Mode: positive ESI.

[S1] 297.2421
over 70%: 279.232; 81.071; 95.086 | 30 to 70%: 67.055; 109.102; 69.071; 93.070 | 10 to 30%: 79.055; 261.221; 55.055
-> The ion is C18H33O3+. CE 27.5.

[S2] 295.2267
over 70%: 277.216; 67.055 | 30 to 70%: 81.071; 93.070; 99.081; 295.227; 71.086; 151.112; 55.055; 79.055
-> The ion is C18H31O3+. CE 27.5.

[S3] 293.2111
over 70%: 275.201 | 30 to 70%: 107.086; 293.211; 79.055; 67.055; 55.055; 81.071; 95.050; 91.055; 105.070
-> Peaks explained: 275.201 C18H27O2+, 107.086 C8H11+, 79.055 C6H7+. The ion is C18H29O3+. CE 27.5.

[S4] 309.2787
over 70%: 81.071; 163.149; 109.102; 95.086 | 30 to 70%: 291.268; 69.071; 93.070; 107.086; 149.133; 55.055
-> The ion is C20H37O2+. Class: Fatty Acyls. CE 27.5.

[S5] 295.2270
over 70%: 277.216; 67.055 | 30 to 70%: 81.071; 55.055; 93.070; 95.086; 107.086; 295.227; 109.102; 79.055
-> Fragment formulas: 277.216 C18H29O2+, 81.071 C6H9+, 67.055 C5H7+, 55.055 C4H7+. The ion is C18H31O3+. CE 27.5.

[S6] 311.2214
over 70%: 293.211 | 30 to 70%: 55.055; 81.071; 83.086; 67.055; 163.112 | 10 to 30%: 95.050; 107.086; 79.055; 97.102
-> Fragments: 293.211 C18H29O3+, 83.086 C6H11+, 81.071 C6H9+, 55.055 C4H7+. The ion is C18H31O4+. CE 27.5.

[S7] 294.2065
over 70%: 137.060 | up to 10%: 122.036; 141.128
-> The ion is C17H28NO3+. CE 27.5.

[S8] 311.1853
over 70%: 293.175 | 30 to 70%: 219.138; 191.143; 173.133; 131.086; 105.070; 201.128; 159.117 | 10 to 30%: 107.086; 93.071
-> Assigned ions: 293.175 C17H25O4+, 219.138 C14H19O2+, 191.143 C13H19O+, 173.133 C13H17+, 131.086 C10H11+, 105.070 C8H9+. The ion is C17H27O5+. CE 27.5.

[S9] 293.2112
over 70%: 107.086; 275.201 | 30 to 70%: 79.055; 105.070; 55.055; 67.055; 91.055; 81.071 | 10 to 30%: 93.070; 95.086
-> Main product ions: 275.201 C18H27O2+, 107.086 C8H11+, 105.070 C8H9+, 79.055 C6H7+. The ion is C18H29O3+. Class: Fatty Acyls. CE 27.5.

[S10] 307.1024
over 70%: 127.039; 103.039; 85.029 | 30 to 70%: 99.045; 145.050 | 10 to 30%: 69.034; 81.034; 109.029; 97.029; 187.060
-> The ion is C12H19O9+. CE 27.5.

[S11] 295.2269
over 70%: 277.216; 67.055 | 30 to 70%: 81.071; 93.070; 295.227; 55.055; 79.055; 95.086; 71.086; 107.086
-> The ion is C18H31O3+. CE 27.5.

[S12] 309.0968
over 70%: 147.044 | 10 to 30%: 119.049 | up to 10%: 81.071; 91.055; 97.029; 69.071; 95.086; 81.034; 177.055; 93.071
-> The ion is C15H17O7+. CE 27.5.

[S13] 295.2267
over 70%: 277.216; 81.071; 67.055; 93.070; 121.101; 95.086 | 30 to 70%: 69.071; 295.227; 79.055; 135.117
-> Peaks explained: 277.216 C18H29O2+, 93.070 C7H9+, 81.071 C6H9+, 67.055 C5H7+. The ion is C18H31O3+. CE 27.5.

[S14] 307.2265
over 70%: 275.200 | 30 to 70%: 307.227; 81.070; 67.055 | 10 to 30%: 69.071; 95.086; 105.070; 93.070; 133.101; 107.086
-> Fragments: 275.200 C18H27O2+, 81.070 C6H9+, 69.071 C5H9+, 67.055 C5H7+. The ion is C19H31O3+. CE 27.5.
Candidates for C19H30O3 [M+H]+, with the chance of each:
- CCC=CCC1C(=O)C=CC1CCCCCCCC(=O)OC 10%
- none of these 90%

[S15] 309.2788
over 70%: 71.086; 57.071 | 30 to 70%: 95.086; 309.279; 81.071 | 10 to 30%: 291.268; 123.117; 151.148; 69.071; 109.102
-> The ion is C20H37O2+. CE 27.5.

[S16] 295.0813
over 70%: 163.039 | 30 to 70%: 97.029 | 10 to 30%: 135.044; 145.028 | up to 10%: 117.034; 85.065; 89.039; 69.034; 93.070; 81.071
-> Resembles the [M+H-H2O]+ spectrum of Chlorogenic Acid (O=C(C=Cc1ccc(O)c(O)c1)OC1CC(O)(C(=O)O)CC(O)C1O, m/z 337.0918); the precursor differs by -C2H2O. Ion formula C14H15O7+. The formula is firmer than the structure. CE 27.5.

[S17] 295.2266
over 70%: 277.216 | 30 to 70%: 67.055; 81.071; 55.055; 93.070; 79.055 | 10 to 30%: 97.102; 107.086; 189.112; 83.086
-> Fragment formulas: 277.216 C18H29O2+, 93.070 C7H9+, 81.071 C6H9+, 79.055 C6H7+, 67.055 C5H7+, 55.055 C4H7+. The ion is C18H31O3+. CE 27.5.

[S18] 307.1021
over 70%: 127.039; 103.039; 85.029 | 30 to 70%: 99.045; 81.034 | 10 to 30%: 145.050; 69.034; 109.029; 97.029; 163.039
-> Main product ions: 127.039 C6H7O3+, 103.039 C4H7O3+, 85.029 C4H5O2+. The ion is C12H19O9+. CE 27.5.

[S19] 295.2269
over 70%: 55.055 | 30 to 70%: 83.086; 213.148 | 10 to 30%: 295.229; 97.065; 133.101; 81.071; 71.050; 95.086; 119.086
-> Fragment formulas: 213.148 C12H21O3+, 133.101 C10H13+, 97.065 C6H9O+, 83.086 C6H11+, 81.071 C6H9+, 55.055 C4H7+. The ion is C18H31O3+. CE 27.5.

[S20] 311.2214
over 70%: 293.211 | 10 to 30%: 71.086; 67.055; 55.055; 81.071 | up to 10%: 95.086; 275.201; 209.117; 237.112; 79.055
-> Main product ions: 293.211 C18H29O3+, 71.086 C5H11+, 67.055 C5H7+, 55.055 C4H7+. The ion is C18H31O4+. CE 27.5.

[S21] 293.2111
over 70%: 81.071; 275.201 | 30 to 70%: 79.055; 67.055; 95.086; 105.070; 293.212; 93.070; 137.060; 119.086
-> The ion is C18H29O3+. Class: Fatty Acyls. CE 27.5.

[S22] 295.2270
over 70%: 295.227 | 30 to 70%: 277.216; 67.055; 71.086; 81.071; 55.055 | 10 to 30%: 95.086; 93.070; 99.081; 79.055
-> The ion is C18H31O3+. CE 27.5.

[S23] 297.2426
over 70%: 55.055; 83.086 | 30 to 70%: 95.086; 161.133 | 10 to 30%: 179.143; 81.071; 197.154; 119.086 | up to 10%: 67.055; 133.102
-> The ion is C18H33O3+. CE 27.5.

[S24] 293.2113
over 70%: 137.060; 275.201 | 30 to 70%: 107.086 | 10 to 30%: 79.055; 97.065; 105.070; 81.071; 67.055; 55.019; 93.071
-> The ion is C18H29O3+. CE 27.5.

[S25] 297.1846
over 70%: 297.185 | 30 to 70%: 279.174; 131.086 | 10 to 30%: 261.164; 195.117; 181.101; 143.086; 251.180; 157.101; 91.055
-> The ion is C20H25O2+. CE 27.5.

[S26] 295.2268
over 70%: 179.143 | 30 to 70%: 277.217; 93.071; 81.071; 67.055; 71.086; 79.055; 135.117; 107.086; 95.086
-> Ion C18H31O3+, likely [M+H]+ of C18H30O3; structure open. CE 27.5.

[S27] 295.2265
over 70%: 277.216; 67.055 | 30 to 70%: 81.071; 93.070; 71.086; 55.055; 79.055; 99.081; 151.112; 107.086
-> The ion is C18H31O3+. CE 27.5.

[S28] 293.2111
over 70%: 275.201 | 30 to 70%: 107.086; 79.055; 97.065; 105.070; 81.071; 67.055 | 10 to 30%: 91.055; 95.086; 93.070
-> Main product ions: 275.201 C18H27O2+, 107.086 C8H11+, 79.055 C6H7+. The ion is C18H29O3+. CE 27.5.

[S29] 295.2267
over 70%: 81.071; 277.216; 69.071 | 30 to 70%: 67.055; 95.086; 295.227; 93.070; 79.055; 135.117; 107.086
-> The ion is C18H31O3+. CE 27.5.

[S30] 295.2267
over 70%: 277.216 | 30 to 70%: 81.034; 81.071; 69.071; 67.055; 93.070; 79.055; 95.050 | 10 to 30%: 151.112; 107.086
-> Assigned ions: 277.216 C18H29O2+, 93.070 C7H9+, 81.071 C6H9+, 81.034 C5H5O+, 69.071 C5H9+, 67.055 C5H7+. The ion is C18H31O3+. CE 27.5.

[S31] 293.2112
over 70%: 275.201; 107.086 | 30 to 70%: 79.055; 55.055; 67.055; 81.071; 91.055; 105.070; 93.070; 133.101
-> The ion is C18H29O3+. CE 27.5.

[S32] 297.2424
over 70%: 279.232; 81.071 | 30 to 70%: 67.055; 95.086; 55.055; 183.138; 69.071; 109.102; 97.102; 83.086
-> Fragment formulas: 279.232 C18H31O2+, 81.071 C6H9+, 67.055 C5H7+. The ion is C18H33O3+. CE 27.5.

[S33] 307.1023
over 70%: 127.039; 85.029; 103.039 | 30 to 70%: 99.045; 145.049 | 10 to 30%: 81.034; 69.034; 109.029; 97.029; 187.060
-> The ion is C12H19O9+. CE 27.5.

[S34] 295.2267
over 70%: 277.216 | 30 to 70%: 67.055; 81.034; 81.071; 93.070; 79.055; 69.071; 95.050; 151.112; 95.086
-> The ion is C18H31O3+. CE 27.5.

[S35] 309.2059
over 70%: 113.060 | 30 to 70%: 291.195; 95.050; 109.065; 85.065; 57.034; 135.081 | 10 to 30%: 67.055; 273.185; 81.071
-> The ion is C18H29O4+. CE 27.5.

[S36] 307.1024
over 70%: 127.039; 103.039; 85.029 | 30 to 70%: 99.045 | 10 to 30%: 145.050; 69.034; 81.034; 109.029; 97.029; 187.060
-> Fragment formulas: 127.039 C6H7O3+, 103.039 C4H7O3+, 85.029 C4H5O2+. The ion is C12H19O9+. CE 27.5.

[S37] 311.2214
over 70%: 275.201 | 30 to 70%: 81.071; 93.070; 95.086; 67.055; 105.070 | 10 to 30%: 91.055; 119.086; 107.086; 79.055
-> Assigned ions: 275.201 C18H27O2+, 93.070 C7H9+, 81.071 C6H9+. The ion is C18H31O4+. Class: Fatty Acyls. CE 27.5.

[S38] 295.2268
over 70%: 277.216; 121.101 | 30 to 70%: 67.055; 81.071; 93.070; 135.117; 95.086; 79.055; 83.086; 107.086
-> Assigned ions: 277.216 C18H29O2+, 121.101 C9H13+, 67.055 C5H7+. The ion is C18H31O3+. CE 27.5.

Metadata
Study organism: Solidago canadensis
Mass spectrometer: Q Exactive
Project: Reference metabolome of Solidago canadensis, several tissues, redundant spectra removed
